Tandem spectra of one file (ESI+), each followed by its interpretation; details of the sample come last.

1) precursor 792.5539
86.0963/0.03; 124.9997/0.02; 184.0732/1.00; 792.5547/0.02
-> Best ion formula, uncertain: C45H79NO8P+. Retention 8.0 min. Collision energy 30.
Peak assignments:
- 184.0732 C5H15NO4P+
- 792.5547 C45H79NO8P+ precursor

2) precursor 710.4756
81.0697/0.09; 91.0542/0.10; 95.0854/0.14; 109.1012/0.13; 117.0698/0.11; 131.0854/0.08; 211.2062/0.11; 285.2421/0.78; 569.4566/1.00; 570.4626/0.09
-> Ion formula C39H69NO8P+; adduct and structure open. Likely class: Glycerophospholipids. (p = 1.00). Retention 8.0 min. Collision energy 30.
Peak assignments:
- 81.0697 C6H9+
- 91.0542 C7H7+
- 95.0854 C7H11+
- 109.1012 C8H13+
- 117.0698 C9H9+
- 131.0854 C10H11+
- 211.2062 C14H27O+
- 285.2421 C17H33O3+
- 569.4566 C37H61O4+

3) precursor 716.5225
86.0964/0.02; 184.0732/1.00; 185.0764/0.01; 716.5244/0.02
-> Likely formula C39H74NO8P ([M+H]+, ion C39H75NO8P+). Likely class: Glycerophospholipids. (p = 0.97). Retention 8.0 min. Collision energy 30.
Peak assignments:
- 184.0732 C5H15NO4P+
- 716.5244 C39H75NO8P+ precursor

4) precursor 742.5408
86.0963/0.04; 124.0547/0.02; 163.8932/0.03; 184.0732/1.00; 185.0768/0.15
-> Ion formula C41H77NO8P+; adduct and structure open. Likely class: Glycerophospholipids. (p = 0.95). Retention 8.0 min. Collision energy 30.
Peak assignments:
- 86.0963 C5H12N+
- 184.0732 C5H15NO4P+

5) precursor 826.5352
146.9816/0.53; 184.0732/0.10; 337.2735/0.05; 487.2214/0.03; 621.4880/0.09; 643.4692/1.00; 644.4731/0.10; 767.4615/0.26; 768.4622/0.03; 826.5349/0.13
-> Likely formula C46H78NO8P ([M+Na]+, ion C46H78NNaO8P+). Likely class: Glycerophospholipids. (p = 0.99). Retention 8.0 min. Collision energy 30.
Peak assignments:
- 146.9816 C2H5NaO4P+
- 337.2735 C21H37O3+
- 621.4880 C41H65O4+
- 767.4615 C43H69NaO8P+ loss of C3H9N
- 826.5349 C46H78NNaO8P+ precursor

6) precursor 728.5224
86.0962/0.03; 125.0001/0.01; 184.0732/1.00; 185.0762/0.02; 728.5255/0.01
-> Lipid PC 32:3 (C40H74NO8P, [M+H]+); chains and positions are not fixed. (p = 0.97). Retention 8.0 min. Collision energy 30.
Peak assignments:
- 184.0732 C5H15NO4P+
- 728.5255 C40H75NO8P+ precursor

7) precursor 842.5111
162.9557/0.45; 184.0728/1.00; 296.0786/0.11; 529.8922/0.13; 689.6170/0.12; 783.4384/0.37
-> Unknown. Retention 8.0 min. Collision energy 30.

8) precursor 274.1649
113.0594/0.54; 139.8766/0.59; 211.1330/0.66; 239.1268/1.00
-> Ion formula C13H24NO5+; adduct and structure open. (p = 0.99). Retention 8.0 min. Collision energy 30.
Peak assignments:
- 113.0594 C6H9O2+
- 211.1330 C12H19O3+ loss of CH5NO2
- 239.1268 C13H19O4+ loss of H2O + NH3

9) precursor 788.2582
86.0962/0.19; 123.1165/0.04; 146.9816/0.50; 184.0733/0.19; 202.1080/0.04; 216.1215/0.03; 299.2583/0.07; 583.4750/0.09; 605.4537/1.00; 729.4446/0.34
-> Unassigned. Retention 8.0 min. Collision energy 30.

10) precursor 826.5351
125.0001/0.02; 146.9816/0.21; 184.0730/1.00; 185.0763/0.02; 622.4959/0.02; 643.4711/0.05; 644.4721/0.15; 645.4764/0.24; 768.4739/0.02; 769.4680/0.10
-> Ion formula C46H78NNaO8P+; adduct and structure open. Likely class: Glycerophospholipids. (p = 0.95). Retention 8.1 min. Collision energy 30.
Peak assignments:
- 146.9816 C2H5NaO4P+
- 643.4711 C43H63O4+

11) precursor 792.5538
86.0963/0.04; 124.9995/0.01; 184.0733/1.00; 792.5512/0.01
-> Best ion formula, uncertain: C45H79NO8P+. Retention 8.1 min. Collision energy 30.
Peak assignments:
- 184.0733 C5H15NO4P+
- 792.5512 C45H79NO8P+ precursor

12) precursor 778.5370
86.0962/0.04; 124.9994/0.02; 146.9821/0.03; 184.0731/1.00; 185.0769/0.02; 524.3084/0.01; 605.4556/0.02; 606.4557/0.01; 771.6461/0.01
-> Likely formula C44H76NO8P ([M+H]+, ion C44H77NO8P+). Likely class: Glycerophospholipids. (p = 0.97). Retention 8.1 min. Collision energy 30.
Peak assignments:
- 86.0962 C5H12N+
- 184.0731 C5H15NO4P+

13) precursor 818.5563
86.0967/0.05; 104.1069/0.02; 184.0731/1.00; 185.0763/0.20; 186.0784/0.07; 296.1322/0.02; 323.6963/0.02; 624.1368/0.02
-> No confident match or formula. Retention 8.1 min. Collision energy 30.

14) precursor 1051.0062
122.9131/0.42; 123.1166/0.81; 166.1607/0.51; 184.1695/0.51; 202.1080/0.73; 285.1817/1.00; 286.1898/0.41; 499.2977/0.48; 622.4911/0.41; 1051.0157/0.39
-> No annotation. Retention 8.1 min. Collision energy 30.

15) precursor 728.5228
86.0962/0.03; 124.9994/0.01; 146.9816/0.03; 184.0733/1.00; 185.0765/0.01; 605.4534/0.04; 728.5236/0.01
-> Lipid PC 32:3 (C40H74NO8P, [M+H]+); chains and positions are not fixed. (p = 0.97). Retention 8.1 min. Collision energy 30.
Peak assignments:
- 184.0733 C5H15NO4P+
- 605.4534 C33H66O7P+
- 728.5236 C40H75NO8P+ precursor

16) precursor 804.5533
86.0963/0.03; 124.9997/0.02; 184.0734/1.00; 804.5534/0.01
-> Lipid PC 38:7 (C46H78NO8P, [M+H]+); chains and positions are not fixed. (p = 1.00). Retention 8.1 min. Collision energy 30.
Peak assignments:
- 184.0734 C5H15NO4P+
- 804.5534 C46H79NO8P+ precursor

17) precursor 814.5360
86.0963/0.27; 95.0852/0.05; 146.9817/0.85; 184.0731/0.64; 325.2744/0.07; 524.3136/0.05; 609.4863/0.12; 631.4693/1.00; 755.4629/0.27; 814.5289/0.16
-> Likely formula C45H78NO8P ([M+Na]+, ion C45H78NNaO8P+). Likely class: Glycerophospholipids. (p = 0.98). Retention 8.1 min. Collision energy 30.
Peak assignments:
- 86.0963 C5H12N+
- 95.0852 C7H11+
- 146.9817 C2H5NaO4P+
- 524.3136 C28H47NO6P+
- 609.4863 C40H65O4+
- 755.4629 C42H69NaO8P+ loss of C3H9N
- 814.5289 C45H78NNaO8P+ precursor

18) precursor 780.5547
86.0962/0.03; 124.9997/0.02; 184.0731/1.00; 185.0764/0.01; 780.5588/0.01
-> Likely formula C44H78NO8P ([M+H]+, ion C44H79NO8P+). Likely class: Glycerophospholipids. (p = 1.00). Retention 8.1 min. Collision energy 30.
Peak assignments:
- 184.0731 C5H15NO4P+
- 780.5588 C44H79NO8P+ precursor

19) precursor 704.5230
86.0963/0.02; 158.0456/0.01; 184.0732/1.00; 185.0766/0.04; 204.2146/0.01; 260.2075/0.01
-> phosphatidylcholine; PC 30:1; C38H74NO8P; [M+H]+. Retention 8.1 min. Collision energy 30.
Peak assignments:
- 184.0732 C5H15NO4P+

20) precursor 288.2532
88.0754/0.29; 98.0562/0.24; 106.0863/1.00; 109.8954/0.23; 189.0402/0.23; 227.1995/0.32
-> Lauryl diethanolamide, CCCCCCCCCCCC(=O)N(CCO)CCO or a close isomer (C16H33NO3, [M+H]+). Likely class: Fatty Acyls. (p = 0.95). Retention 8.1 min. Collision energy 30.
Peak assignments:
- 88.0754 C4H10NO+
- 106.0863 C4H12NO2+
- 227.1995 C14H27O2+ loss of C2H7NO
Chance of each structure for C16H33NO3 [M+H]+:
- Lauryl diethanolamide, CCCCCCCCCCCC(=O)N(CCO)CCO 15%
- something else 85%

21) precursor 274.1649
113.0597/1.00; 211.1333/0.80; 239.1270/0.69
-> Ion formula C13H24NO5+; adduct and structure open. (p = 0.97). Retention 8.1 min. Collision energy 30.
Peak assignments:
- 113.0597 C6H9O2+
- 211.1333 C12H19O3+ loss of CH5NO2
- 239.1270 C13H19O4+ loss of H2O + NH3

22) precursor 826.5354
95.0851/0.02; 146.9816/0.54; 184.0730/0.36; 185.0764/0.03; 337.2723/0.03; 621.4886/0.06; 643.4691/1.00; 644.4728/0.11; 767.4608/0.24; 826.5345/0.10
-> Likely formula C46H78NO8P ([M+Na]+, ion C46H78NNaO8P+). Likely class: Glycerophospholipids. (p = 0.99). Retention 8.2 min. Collision energy 30.
Peak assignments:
- 146.9816 C2H5NaO4P+
- 767.4608 C43H69NaO8P+ loss of C3H9N
- 826.5345 C46H78NNaO8P+ precursor

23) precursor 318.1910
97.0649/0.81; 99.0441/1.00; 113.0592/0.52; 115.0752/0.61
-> Ion formula C15H28NO6+; adduct and structure open. (p = 0.94). Retention 8.2 min. Collision energy 30.
Peak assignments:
- 97.0649 C6H9O+
- 99.0441 C5H7O2+
- 113.0592 C6H9O2+
- 115.0752 C6H11O2+

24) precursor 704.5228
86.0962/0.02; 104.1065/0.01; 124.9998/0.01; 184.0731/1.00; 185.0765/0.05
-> Fragments are those of a phosphatidylcholine. Mass fits PC 30:1, C38H74NO8P, as [M+H]+. Retention 8.2 min. Collision energy 30.
Peak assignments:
- 184.0731 C5H15NO4P+

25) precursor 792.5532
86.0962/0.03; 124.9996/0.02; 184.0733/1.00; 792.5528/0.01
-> Best ion formula, uncertain: C45H79NO8P+. Retention 8.2 min. Collision energy 30.
Peak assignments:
- 184.0733 C5H15NO4P+
- 792.5528 C45H79NO8P+ precursor

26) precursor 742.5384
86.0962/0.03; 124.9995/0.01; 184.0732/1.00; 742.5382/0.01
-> Likely formula C41H76NO8P ([M+H]+, ion C41H77NO8P+). Likely class: Glycerophospholipids. (p = 0.98). Retention 8.2 min. Collision energy 30.
Peak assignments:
- 184.0732 C5H15NO4P+
- 742.5382 C41H77NO8P+ precursor

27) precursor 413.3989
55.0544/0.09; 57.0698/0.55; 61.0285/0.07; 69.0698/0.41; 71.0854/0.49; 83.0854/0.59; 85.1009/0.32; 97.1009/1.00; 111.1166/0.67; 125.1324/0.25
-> Likely formula C26H52O3 ([M+H]+, ion C26H53O3+). (p = 0.98). Retention 8.2 min. Collision energy 30.
Peak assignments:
- 55.0544 C4H7+
- 57.0698 C4H9+
- 61.0285 C2H5O2+
- 69.0698 C5H9+
- 71.0854 C5H11+
- 83.0854 C6H11+
- 85.1009 C6H13+
- 97.1009 C7H13+
- 111.1166 C8H15+
- 125.1324 C9H17+

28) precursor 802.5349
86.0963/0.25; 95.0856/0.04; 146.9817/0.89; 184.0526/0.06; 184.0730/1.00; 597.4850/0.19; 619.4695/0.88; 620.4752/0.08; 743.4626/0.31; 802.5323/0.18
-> Ion formula C44H78NNaO8P+; adduct and structure open. Likely class: Glycerophospholipids. (p = 0.99). Retention 8.2 min. Collision energy 30.
Peak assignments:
- 86.0963 C5H12N+
- 95.0856 C7H11+
- 146.9817 C2H5NaO4P+
- 743.4626 C41H69NaO8P+ loss of C3H9N
- 802.5323 C44H78NNaO8P+ precursor

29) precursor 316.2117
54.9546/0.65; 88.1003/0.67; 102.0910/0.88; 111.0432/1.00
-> Ion formula C16H30NO5+; adduct and structure open. (p = 0.94). Retention 8.2 min. Collision energy 30.
Peak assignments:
- 102.0910 C5H12NO+
- 111.0432 C6H7O2+

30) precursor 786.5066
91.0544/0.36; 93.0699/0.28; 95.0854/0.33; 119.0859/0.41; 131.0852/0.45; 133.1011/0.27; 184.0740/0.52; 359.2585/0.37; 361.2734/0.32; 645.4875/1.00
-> Ion formula C45H73NO8P+; adduct and structure open. Likely class: Glycerophospholipids. (p = 1.00). Retention 8.2 min. Collision energy 30.
Peak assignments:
- 91.0544 C7H7+
- 93.0699 C7H9+
- 95.0854 C7H11+
- 119.0859 C9H11+
- 131.0852 C10H11+
- 133.1011 C10H13+
- 184.0740 C5H15NO4P+
- 361.2734 C23H37O3+
- 645.4875 C43H65O4+

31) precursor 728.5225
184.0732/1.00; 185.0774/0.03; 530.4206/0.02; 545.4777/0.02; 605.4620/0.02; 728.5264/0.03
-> Fragments are those of a phosphatidylcholine. Mass fits PC 32:3, C40H74NO8P, as [M+H]+. Retention 8.2 min. Collision energy 30.
Peak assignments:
- 184.0732 C5H15NO4P+
- 728.5264 C40H75NO8P+ precursor

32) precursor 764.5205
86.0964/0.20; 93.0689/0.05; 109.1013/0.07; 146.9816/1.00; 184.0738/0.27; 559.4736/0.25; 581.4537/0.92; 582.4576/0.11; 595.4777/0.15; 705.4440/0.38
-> Likely formula C41H76NO8P ([M+Na]+, ion C41H76NNaO8P+). Likely class: Glycerophospholipids. (p = 0.97). Retention 8.2 min. Collision energy 30.
Peak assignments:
- 86.0964 C5H12N+
- 93.0689 C7H9+
- 109.1013 C8H13+
- 146.9816 C2H5NaO4P+
- 559.4736 C39H61NO+•
- 705.4440 C38H67NaO8P+ loss of C3H9N

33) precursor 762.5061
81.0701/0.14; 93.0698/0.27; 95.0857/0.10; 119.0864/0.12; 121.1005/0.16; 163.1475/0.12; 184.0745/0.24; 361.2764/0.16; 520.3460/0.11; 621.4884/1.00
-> Ion formula C43H73NO8P+; adduct and structure open. Likely class: Glycerophospholipids. (p = 1.00). Retention 8.2 min. Collision energy 30.
Peak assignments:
- 81.0701 C6H9+
- 93.0698 C7H9+
- 95.0857 C7H11+
- 121.1005 C9H13+
- 163.1475 C12H19+
- 184.0745 C12H10NO+
- 361.2764 C26H35N+•
- 621.4884 C41H65O4+

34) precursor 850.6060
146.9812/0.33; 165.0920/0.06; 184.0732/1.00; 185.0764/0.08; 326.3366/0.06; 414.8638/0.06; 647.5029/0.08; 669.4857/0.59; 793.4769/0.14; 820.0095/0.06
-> Unassigned. Retention 8.2 min. Collision energy 30.

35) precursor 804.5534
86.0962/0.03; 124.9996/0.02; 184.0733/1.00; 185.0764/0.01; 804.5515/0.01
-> Lipid PC 38:7 (C46H78NO8P, [M+H]+); chains and positions are not fixed. (p = 1.00). Retention 8.2 min. Collision energy 30.
Peak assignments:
- 184.0733 C5H15NO4P+
- 804.5515 C46H79NO8P+ precursor

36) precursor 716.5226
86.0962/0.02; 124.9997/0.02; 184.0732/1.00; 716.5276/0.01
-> Likely formula C39H74NO8P ([M+H]+, ion C39H75NO8P+). Likely class: Glycerophospholipids. (p = 1.00). Retention 8.3 min. Collision energy 30.
Peak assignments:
- 184.0732 C5H15NO4P+
- 716.5276 C39H75NO8P+ precursor

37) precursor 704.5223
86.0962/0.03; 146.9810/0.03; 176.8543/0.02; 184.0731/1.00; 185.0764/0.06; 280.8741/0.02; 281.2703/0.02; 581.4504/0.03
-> Lipid PC 30:1 (C38H74NO8P, [M+H]+); chains and positions are not fixed. (p = 0.98). Retention 8.3 min. Collision energy 30.
Peak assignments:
- 184.0731 C5H15NO4P+

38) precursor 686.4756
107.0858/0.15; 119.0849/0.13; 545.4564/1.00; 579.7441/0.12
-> Ion formula C37H69NO8P+; adduct and structure open. Likely class: Glycerophospholipids. (p = 0.91). Retention 8.3 min. Collision energy 30.
Peak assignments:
- 107.0858 C8H11+
- 119.0849 C9H11+
- 545.4564 C35H61O4+

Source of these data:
Species: Caenorhabditis elegans
Acquired on: Thermo Orbitrap ID-X Tribrid
Sample: medium: NGM plates with OP50, 51 mM NaCl; genotype: wild type; material: whole worms (day 1 adults); method: positive mode lipidomics, C18; time: day 1 adult; chromatography: Reversed phase; Thermo Accucore Vanquish C18+ UHPLC (100 x 2.1mm, 1.5um)
Data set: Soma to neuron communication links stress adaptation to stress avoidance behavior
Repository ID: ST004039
